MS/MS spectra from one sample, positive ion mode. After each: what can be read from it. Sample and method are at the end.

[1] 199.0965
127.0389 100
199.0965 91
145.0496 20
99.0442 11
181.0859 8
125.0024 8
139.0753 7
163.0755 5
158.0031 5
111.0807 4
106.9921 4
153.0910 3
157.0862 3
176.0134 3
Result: Likely formula C10H14O4 ([M+H]+, ion C10H15O4+). RT 530 s.
Fragment ions: 199.0965 = C10H15O4+ precursor; 181.0859 = C10H13O3+ (H2O lost); 163.0755 = C10H11O2+ (2 H2O lost); 145.0496 = C6H9O4+ (C4H6 lost); 139.0753 = C8H11O2+ (C2H4O2 lost); 127.0389 = C6H7O3+ (C4H8O lost); 111.0807 = C7H11O+ (C3H4O3 lost); 99.0442 = C5H7O2+ (C5H8O2 lost)

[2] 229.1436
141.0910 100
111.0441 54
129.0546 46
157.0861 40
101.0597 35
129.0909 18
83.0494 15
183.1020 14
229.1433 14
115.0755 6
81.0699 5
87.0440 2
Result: The ion is C12H21O4+. RT 531 s.
Fragment ions: 229.1433 = C12H21O4+ precursor; 183.1020 = C10H15O3+ (C2H6O lost); 157.0861 = C8H13O3+ (C4H8O lost); 141.0910 = C8H13O2+ (C4H8O2 lost); 129.0909 = C7H13O2+ (C5H8O2 lost); 129.0546 = C6H9O3+ (C6H12O lost); 115.0755 = C6H11O2+ (C6H10O2 lost); 111.0441 = C6H7O2+ (C6H14O2 lost); 101.0597 = C5H9O2+ (C7H12O2 lost); 83.0494 = C5H7O+ (C7H14O3 lost); 81.0699 = C6H9+ (C6H12O4 lost)

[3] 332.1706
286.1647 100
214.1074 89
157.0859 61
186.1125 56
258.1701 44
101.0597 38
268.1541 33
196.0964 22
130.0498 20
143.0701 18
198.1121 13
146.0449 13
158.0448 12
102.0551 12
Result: The ion is C15H26NO7+. RT 533 s.
Fragment ions: 286.1647 = C14H24NO5+ (CH2O2 lost); 268.1541 = C14H22NO4+ (CH2O2 + H2O lost); 258.1701 = C13H24NO4+ (C2H2O3 lost); 214.1074 = C10H16NO4+ (C5H10O3 lost); 198.1121 = C10H16NO3+ (C5H10O4 lost); 196.0964 = C10H14NO3+ (C5H12O4 lost); 186.1125 = C9H16NO3+ (C6H10O4 lost); 158.0448 = C6H8NO4+ (C9H18O3 lost); 157.0859 = C8H13O3+ (C7H13NO4 lost); 146.0449 = C5H8NO4+ (C10H18O3 lost); 143.0701 = C7H11O3+ (C8H15NO4 lost); 130.0498 = C5H8NO3+; 102.0551 = C4H8NO2+; 101.0597 = C5H9O2+

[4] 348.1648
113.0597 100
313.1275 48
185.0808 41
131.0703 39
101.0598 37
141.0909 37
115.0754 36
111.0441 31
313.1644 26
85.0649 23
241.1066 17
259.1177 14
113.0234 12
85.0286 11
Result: Likely formula C15H22O8 ([M+NH4]+, ion C15H26NO8+). RT 535 s.
Fragment ions: 313.1275 = C15H21O7+ (H2O + NH3 lost); 259.1177 = C12H19O6+ (C3H7NO2 lost); 241.1066 = C12H17O5+ (C3H9NO3 lost); 185.0808 = C9H13O4+ (C6H13NO4 lost); 141.0909 = C8H13O2+; 131.0703 = C6H11O3+; 115.0754 = C6H11O2+; 113.0597 = C6H9O2+; 113.0234 = C5H5O3+; 111.0441 = C6H7O2+; 101.0598 = C5H9O2+; 85.0649 = C5H9O+; 85.0286 = C4H5O2+

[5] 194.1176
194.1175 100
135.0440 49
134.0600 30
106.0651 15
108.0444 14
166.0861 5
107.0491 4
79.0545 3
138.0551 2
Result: Likely formula C11H15NO2 ([M+H]+, ion C11H16NO2+). RT 538 s.
Fragment ions: 194.1175 = C11H16NO2+ precursor; 166.0861 = C9H12NO2+ (C2H4 lost); 135.0440 = C8H7O2+ (C3H9N lost); 134.0600 = C8H8NO+ (C3H8O lost); 108.0444 = C6H6NO+ (C5H10O lost); 107.0491 = C7H7O+ (C4H9NO lost); 106.0651 = C7H8N+ (C4H8O2 lost); 79.0545 = C6H7+ (C5H9NO2 lost)

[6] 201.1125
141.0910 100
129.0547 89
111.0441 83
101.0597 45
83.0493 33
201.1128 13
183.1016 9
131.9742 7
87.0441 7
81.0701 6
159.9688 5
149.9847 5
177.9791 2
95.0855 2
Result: The ion is C10H17O4+. RT 539 s.
Fragment ions: 201.1128 = C10H17O4+ precursor; 183.1016 = C10H15O3+ (H2O lost); 141.0910 = C8H13O2+ (C2H4O2 lost); 129.0547 = C6H9O3+ (C4H8O lost); 111.0441 = C6H7O2+ (C4H10O2 lost); 101.0597 = C5H9O2+ (C5H8O2 lost); 87.0441 = C4H7O2+ (C6H10O2 lost); 83.0493 = C5H7O+ (C5H10O3 lost); 81.0701 = C6H9+ (C4H8O4 lost)

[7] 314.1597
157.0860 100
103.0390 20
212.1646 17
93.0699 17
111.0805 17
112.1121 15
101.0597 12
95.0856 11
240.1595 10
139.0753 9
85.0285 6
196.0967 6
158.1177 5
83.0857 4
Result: The ion is C15H24NO6+. RT 542 s.
Fragment ions: 240.1595 = C13H22NO3+ (C2H2O3 lost); 212.1646 = C12H22NO2+ (C3H2O4 lost); 196.0967 = C10H14NO3+ (C5H10O3 lost); 158.1177 = C8H16NO2+ (C7H8O4 lost); 157.0860 = C8H13O3+ (C7H11NO3 lost); 139.0753 = C8H11O2+ (C7H13NO4 lost); 112.1121 = C7H14N+; 111.0805 = C7H11O+; 103.0390 = C4H7O3+; 101.0597 = C5H9O2+; 95.0856 = C7H11+; 93.0699 = C7H9+; 85.0285 = C4H5O2+

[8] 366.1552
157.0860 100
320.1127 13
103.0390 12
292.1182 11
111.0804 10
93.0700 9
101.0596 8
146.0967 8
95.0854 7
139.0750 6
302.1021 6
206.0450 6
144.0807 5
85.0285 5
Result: The ion is best explained as C18H24NO7+. RT 543 s.
Fragment ions: 320.1127 = C16H18NO6+ (C2H6O lost); 302.1021 = C16H16NO5+ (C2H8O2 lost); 292.1182 = C15H18NO5+ (C3H6O2 lost); 206.0450 = C10H8NO4+ (C8H16O3 lost); 157.0860 = C8H13O3+; 146.0967 = C10H12N+; 144.0807 = C10H10N+; 139.0750 = C8H11O2+; 111.0804 = C7H11O+; 103.0390 = C4H7O3+; 101.0596 = C5H9O2+; 95.0854 = C7H11+; 93.0700 = C7H9+; 85.0285 = C4H5O2+

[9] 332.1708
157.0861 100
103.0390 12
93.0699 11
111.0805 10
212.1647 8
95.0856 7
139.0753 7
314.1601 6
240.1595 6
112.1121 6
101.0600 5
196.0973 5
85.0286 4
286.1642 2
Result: The ion is C15H26NO7+. RT 544 s.
Fragment ions: 314.1601 = C15H24NO6+ (H2O lost); 240.1595 = C13H22NO3+ (C2H4O4 lost); 212.1647 = C12H22NO2+ (C3H4O5 lost); 196.0973 = C10H14NO3+ (C5H12O4 lost); 157.0861 = C8H13O3+ (C7H13NO4 lost); 139.0753 = C8H11O2+ (C7H15NO5 lost); 112.1121 = C7H14N+; 111.0805 = C7H11O+; 103.0390 = C4H7O3+; 101.0600 = C5H9O2+; 95.0856 = C7H11+; 93.0699 = C7H9+

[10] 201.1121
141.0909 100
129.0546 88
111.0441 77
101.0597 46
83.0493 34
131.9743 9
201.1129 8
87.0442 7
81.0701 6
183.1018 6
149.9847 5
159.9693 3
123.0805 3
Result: The ion is C10H17O4+. RT 545 s.
Fragment ions: 201.1129 = C10H17O4+ precursor; 183.1018 = C10H15O3+ (H2O lost); 141.0909 = C8H13O2+ (C2H4O2 lost); 129.0546 = C6H9O3+ (C4H8O lost); 111.0441 = C6H7O2+ (C4H10O2 lost); 101.0597 = C5H9O2+ (C5H8O2 lost); 87.0442 = C4H7O2+ (C6H10O2 lost); 83.0493 = C5H7O+ (C5H10O3 lost); 81.0701 = C6H9+ (C4H8O4 lost)

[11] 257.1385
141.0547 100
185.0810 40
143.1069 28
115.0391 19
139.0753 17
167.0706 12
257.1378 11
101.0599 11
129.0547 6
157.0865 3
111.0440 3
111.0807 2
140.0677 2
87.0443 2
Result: Tentative composition C13H21O5+. RT 547 s.
Fragment ions: 257.1378 = C13H21O5+ precursor; 185.0810 = C9H13O4+ (C4H8O lost); 167.0706 = C9H11O3+ (C4H10O2 lost); 143.1069 = C8H15O2+ (C5H6O3 lost); 141.0547 = C7H9O3+ (C6H12O2 lost); 139.0753 = C8H11O2+ (C5H10O3 lost); 129.0547 = C6H9O3+ (C7H12O2 lost); 115.0391 = C5H7O3+ (C8H14O2 lost); 101.0599 = C5H9O2+ (C8H12O3 lost)

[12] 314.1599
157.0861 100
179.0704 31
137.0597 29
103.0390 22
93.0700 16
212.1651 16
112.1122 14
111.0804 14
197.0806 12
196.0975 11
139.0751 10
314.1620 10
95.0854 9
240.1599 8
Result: The ion is C15H24NO6+. RT 547 s.
Fragment ions: 314.1620 = C15H24NO6+ precursor; 240.1599 = C13H22NO3+ (C2H2O3 lost); 212.1651 = C12H22NO2+ (C3H2O4 lost); 197.0806 = C10H13O4+ (C5H11NO2 lost); 196.0975 = C10H14NO3+ (C5H10O3 lost); 179.0704 = C10H11O3+ (C5H13NO3 lost); 157.0861 = C8H13O3+ (C7H11NO3 lost); 139.0751 = C8H11O2+ (C7H13NO4 lost); 137.0597 = C8H9O2+ (C7H15NO4 lost); 112.1122 = C7H14N+; 111.0804 = C7H11O+; 103.0390 = C4H7O3+; 95.0854 = C7H11+; 93.0700 = C7H9+

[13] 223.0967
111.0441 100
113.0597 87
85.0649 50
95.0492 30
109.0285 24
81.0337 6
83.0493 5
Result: Likely formula C12H14O4 ([M+H]+, ion C12H15O4+). RT 548 s.
Fragment ions: 113.0597 = C6H9O2+ (C6H6O2 lost); 111.0441 = C6H7O2+ (C6H8O2 lost); 109.0285 = C6H5O2+ (C6H10O2 lost); 95.0492 = C6H7O+ (C6H8O3 lost); 85.0649 = C5H9O+ (C7H6O3 lost); 83.0493 = C5H7O+ (C7H8O3 lost); 81.0337 = C5H5O+ (C7H10O3 lost)
Candidates for C12H14O4 [M+H]+, with the chance of each: (4-hydroxyphenyl) 6-oxohexanoate, O=CCCCCC(=O)Oc1ccc(O)cc1: 7%; CC(=O)CCCC(=O)Oc1cccc(O)c1 (in silico): 4%; CC(=O)CCCC(=O)Oc1ccc(O)cc1 (in silico): 3%; not listed: 86%

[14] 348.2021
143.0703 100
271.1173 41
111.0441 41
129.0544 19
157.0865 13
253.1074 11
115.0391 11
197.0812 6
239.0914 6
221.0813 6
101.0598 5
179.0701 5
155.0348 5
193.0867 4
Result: Likely formula C16H26O7 ([M+NH4]+, ion C16H30NO7+). RT 549 s.
Fragment ions: 271.1173 = C13H19O6+ (C3H11NO lost); 253.1074 = C13H17O5+ (C3H13NO2 lost); 179.0701 = C10H11O3+ (C6H19NO4 lost); 157.0865 = C8H13O3+ (C8H17NO4 lost); 155.0348 = C7H7O4+ (C9H23NO3 lost); 143.0703 = C7H11O3+; 129.0544 = C6H9O3+; 115.0391 = C5H7O3+; 111.0441 = C6H7O2+; 101.0598 = C5H9O2+

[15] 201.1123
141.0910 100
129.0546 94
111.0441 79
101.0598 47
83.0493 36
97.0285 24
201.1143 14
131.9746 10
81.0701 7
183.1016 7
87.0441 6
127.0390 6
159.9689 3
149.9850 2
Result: The ion is C10H17O4+. RT 550 s.
Fragment ions: 201.1143 = C10H17O4+ precursor; 183.1016 = C10H15O3+ (H2O lost); 141.0910 = C8H13O2+ (C2H4O2 lost); 129.0546 = C6H9O3+ (C4H8O lost); 127.0390 = C6H7O3+ (C4H10O lost); 111.0441 = C6H7O2+ (C4H10O2 lost); 101.0598 = C5H9O2+ (C5H8O2 lost); 97.0285 = C5H5O2+ (C5H12O2 lost); 87.0441 = C4H7O2+ (C6H10O2 lost); 83.0493 = C5H7O+ (C5H10O3 lost); 81.0701 = C6H9+ (C4H8O4 lost)

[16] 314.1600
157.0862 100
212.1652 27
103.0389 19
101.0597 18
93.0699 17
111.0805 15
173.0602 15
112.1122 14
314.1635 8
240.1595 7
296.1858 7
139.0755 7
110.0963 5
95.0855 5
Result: The ion is C15H24NO6+. RT 553 s.
Fragment ions: 314.1635 = C15H24NO6+ precursor; 240.1595 = C13H22NO3+ (C2H2O3 lost); 212.1652 = C12H22NO2+ (C3H2O4 lost); 157.0862 = C8H13O3+ (C7H11NO3 lost); 139.0755 = C8H11O2+ (C7H13NO4 lost); 112.1122 = C7H14N+; 111.0805 = C7H11O+; 110.0963 = C7H12N+; 103.0389 = C4H7O3+; 101.0597 = C5H9O2+; 95.0855 = C7H11+; 93.0699 = C7H9+

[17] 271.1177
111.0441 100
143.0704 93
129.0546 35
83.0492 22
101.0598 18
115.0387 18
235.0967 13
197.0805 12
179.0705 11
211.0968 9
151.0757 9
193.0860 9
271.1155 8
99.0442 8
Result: Tentative composition C13H19O6+. RT 553 s.
Fragment ions: 271.1155 = C13H19O6+ precursor; 235.0967 = C13H15O4+ (2 H2O lost); 211.0968 = C11H15O4+ (C2H4O2 lost); 197.0805 = C10H13O4+ (C3H6O2 lost); 193.0860 = C11H13O3+ (C2H6O3 lost); 179.0705 = C10H11O3+ (C3H8O3 lost); 151.0757 = C9H11O2+ (C4H8O4 lost); 143.0704 = C7H11O3+ (C6H8O3 lost); 129.0546 = C6H9O3+ (C7H10O3 lost); 115.0387 = C5H7O3+ (C8H12O3 lost); 111.0441 = C6H7O2+ (C7H12O4 lost); 101.0598 = C5H9O2+ (C8H10O4 lost); 99.0442 = C5H7O2+ (C8H12O4 lost); 83.0492 = C5H7O+ (C8H12O5 lost)

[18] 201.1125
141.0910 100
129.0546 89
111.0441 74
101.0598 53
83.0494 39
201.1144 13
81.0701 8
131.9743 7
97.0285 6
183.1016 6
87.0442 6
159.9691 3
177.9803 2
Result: The ion is C10H17O4+. RT 555 s.
Fragment ions: 201.1144 = C10H17O4+ precursor; 183.1016 = C10H15O3+ (H2O lost); 141.0910 = C8H13O2+ (C2H4O2 lost); 129.0546 = C6H9O3+ (C4H8O lost); 111.0441 = C6H7O2+ (C4H10O2 lost); 101.0598 = C5H9O2+ (C5H8O2 lost); 97.0285 = C5H5O2+ (C5H12O2 lost); 87.0442 = C4H7O2+ (C6H10O2 lost); 83.0494 = C5H7O+ (C5H10O3 lost); 81.0701 = C6H9+ (C4H8O4 lost)

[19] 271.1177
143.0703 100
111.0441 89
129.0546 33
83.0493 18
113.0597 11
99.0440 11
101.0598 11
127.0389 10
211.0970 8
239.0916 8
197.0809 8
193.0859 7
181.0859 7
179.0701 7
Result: Tentative composition C13H19O6+. RT 558 s.
Fragment ions: 239.0916 = C12H15O5+ (CH4O lost); 211.0970 = C11H15O4+ (C2H4O2 lost); 197.0809 = C10H13O4+ (C3H6O2 lost); 193.0859 = C11H13O3+ (C2H6O3 lost); 181.0859 = C10H13O3+ (C3H6O3 lost); 179.0701 = C10H11O3+ (C3H8O3 lost); 143.0703 = C7H11O3+ (C6H8O3 lost); 129.0546 = C6H9O3+ (C7H10O3 lost); 127.0389 = C6H7O3+ (C7H12O3 lost); 113.0597 = C6H9O2+ (C7H10O4 lost); 111.0441 = C6H7O2+ (C7H12O4 lost); 101.0598 = C5H9O2+ (C8H10O4 lost); 99.0440 = C5H7O2+ (C8H12O4 lost); 83.0493 = C5H7O+ (C8H12O5 lost)

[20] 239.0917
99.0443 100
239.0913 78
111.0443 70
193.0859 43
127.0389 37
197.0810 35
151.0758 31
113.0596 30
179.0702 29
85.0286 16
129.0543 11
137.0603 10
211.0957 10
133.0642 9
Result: The ion is C12H15O5+. RT 559 s.
Fragment ions: 239.0913 = C12H15O5+ precursor; 211.0957 = C11H15O4+ (CO lost); 197.0810 = C10H13O4+ (C2H2O lost); 193.0859 = C11H13O3+ (CH2O2 lost); 179.0702 = C10H11O3+ (C2H4O2 lost); 151.0758 = C9H11O2+ (C3H4O3 lost); 137.0603 = C8H9O2+ (C4H6O3 lost); 133.0642 = C9H9O+ (C3H6O4 lost); 129.0543 = C6H9O3+ (C6H6O2 lost); 127.0389 = C6H7O3+ (C6H8O2 lost); 113.0596 = C6H9O2+ (C6H6O3 lost); 111.0443 = C6H7O2+ (C6H8O3 lost); 99.0443 = C5H7O2+ (C7H8O3 lost); 85.0286 = C4H5O2+ (C8H10O3 lost)

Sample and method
Source: Serratia plymuthica
MS platform: Q-Exactive
Preparation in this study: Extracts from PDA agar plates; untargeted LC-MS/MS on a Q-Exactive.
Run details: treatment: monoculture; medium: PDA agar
Study: Fusarium - Serratia Interaction
Accession: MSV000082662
